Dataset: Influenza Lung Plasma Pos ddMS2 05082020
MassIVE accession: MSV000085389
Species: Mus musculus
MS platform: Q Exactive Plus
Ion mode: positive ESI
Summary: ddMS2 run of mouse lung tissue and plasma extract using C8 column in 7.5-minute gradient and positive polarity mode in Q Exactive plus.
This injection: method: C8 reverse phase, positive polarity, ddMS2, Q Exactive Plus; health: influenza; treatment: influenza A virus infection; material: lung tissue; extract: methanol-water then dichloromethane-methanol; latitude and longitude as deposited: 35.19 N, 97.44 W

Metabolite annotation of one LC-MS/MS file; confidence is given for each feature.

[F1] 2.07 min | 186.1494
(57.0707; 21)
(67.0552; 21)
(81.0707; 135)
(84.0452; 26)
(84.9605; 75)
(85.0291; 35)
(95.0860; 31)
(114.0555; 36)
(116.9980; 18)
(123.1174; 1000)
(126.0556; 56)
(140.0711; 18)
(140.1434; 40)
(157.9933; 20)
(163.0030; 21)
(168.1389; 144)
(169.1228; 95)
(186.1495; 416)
Peaks explained: 168.1389 C10H18NO+, 140.1434 C9H18N+, 123.1174 C9H15+, 95.0860 C7H11+, 81.0707 C6H9+. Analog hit: Geranic acid | CC(C)=CCCC(C)=CC(=O)O | [M+H]+ | delta +17.0265 | +H3N. (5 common, 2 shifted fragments) That gives C10H20NO2+. The link is tentative.

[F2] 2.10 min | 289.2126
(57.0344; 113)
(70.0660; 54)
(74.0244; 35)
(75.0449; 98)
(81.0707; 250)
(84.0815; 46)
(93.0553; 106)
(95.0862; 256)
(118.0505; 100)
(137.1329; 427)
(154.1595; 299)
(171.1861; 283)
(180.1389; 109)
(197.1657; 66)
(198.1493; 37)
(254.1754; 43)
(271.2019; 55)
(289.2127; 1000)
Best formula C14H28N2O4 as [M+H]+; not identified further.

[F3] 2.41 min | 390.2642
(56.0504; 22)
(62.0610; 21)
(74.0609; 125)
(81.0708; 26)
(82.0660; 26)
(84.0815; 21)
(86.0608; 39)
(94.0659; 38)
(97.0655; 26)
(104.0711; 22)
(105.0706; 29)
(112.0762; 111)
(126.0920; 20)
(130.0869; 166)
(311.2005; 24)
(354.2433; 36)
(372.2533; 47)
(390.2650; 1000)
Composition C23H36NO4+; not identified further.

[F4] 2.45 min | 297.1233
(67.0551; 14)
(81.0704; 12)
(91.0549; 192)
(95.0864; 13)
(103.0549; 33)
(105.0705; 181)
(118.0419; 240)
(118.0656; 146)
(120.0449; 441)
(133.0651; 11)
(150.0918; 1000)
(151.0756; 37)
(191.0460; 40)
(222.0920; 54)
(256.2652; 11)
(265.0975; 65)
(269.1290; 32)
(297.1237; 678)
Tentative composition C17H17N2O3+.

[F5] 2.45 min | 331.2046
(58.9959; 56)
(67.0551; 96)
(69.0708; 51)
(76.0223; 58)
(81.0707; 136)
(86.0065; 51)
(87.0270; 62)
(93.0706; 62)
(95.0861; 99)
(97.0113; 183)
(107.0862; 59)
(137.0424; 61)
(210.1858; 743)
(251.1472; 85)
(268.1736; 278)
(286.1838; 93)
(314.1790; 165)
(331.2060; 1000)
Ion C16H31N2O3S+, likely [M+H]+ of C16H30N2O3S; structure open.

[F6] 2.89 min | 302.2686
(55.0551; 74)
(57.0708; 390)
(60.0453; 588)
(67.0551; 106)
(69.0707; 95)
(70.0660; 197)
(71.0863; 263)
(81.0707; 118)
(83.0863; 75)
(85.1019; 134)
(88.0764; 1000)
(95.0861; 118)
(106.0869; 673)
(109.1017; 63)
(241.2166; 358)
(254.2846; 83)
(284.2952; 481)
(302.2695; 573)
Ion C17H36NO3+, likely [M+H]+ of C17H35NO3; structure open. Class: Fatty Acyls.
Chance of each structure for C17H35NO3 [M+H]+: N,N-bis(2-hydroxyethyl)tridecanamide, CCCCCCCCCCCCC(=O)N(CCO)CCO, p=0.33; none of these, p=0.67

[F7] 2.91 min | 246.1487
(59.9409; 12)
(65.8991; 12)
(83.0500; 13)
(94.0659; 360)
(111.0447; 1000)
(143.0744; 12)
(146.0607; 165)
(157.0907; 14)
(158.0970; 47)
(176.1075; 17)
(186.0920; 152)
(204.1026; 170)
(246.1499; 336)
Ion C15H20NO2+, likely [M+H]+ of C15H19NO2; structure open.

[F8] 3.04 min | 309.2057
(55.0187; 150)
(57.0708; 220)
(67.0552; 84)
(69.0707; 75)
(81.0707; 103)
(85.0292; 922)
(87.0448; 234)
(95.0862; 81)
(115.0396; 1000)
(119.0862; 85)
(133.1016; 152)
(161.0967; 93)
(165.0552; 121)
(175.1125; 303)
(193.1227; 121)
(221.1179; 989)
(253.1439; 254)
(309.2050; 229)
Assigned ions: 221.1179 C13H17O3+, 115.0396 C5H7O3+, 85.0292 C4H5O2+. Ion C18H29O4+, likely [M+H]+ of C18H28O4; structure open.

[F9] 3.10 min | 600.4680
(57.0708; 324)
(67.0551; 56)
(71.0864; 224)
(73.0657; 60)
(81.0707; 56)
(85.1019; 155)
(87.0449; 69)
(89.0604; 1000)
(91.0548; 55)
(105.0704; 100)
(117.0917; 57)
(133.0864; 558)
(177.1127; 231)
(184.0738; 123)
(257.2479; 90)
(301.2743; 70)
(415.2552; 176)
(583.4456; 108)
Composition C30H66NO10+; not identified further. Class: Organooxygen compounds.

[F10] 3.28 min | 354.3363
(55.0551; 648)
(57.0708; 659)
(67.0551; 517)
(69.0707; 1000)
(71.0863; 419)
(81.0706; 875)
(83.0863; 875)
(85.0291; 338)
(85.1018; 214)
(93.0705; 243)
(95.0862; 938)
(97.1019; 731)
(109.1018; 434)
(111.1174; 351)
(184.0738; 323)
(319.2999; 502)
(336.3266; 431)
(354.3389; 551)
Level 4: C22H43NO2 | [M+H]+.

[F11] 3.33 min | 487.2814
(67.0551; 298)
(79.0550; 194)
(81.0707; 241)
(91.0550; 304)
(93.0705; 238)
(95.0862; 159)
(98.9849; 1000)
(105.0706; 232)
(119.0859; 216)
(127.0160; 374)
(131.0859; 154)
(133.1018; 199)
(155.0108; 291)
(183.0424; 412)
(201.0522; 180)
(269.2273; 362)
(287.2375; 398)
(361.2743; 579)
Peaks explained: 361.2743 C23H37O3+, 98.9849 H4O4P+. Ion C25H44O7P+, likely [M+H]+ of C25H43O7P; structure open. Class: Glycerophospholipids.
Chance of each structure for C25H43O7P [M+H]+: CCCCCC=CCC=CCC=CCC=CCCCC(=O)OCC(O)COP(=O)(O)OCC (in silico), p=0.17; CCCCCC=CCC=CCC=CCC=CCCCC(=O)OC(CO)COP(=O)(O)OCC (in silico), p=0.04; none of these, p=0.79

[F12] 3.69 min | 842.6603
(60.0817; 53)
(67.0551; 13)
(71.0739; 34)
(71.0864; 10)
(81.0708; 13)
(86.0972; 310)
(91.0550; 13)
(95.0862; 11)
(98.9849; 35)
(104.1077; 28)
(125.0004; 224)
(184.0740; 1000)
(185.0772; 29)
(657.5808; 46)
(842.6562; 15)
[M+H]+ of PC 40:2, C48H92NO8P (rule-based lipid annotation).

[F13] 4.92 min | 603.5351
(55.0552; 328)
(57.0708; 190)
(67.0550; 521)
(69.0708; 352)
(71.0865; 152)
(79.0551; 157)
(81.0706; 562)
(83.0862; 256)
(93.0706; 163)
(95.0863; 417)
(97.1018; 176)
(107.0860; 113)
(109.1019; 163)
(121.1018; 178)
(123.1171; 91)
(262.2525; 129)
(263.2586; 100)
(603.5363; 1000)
Main product ions: 95.0863 C7H11+, 81.0706 C6H9+, 69.0708 C5H9+, 67.0550 C5H7+. Ion C39H71O4+, likely [M+H-H2O]+ of C39H72O5; structure open. Class: Glycerolipids.
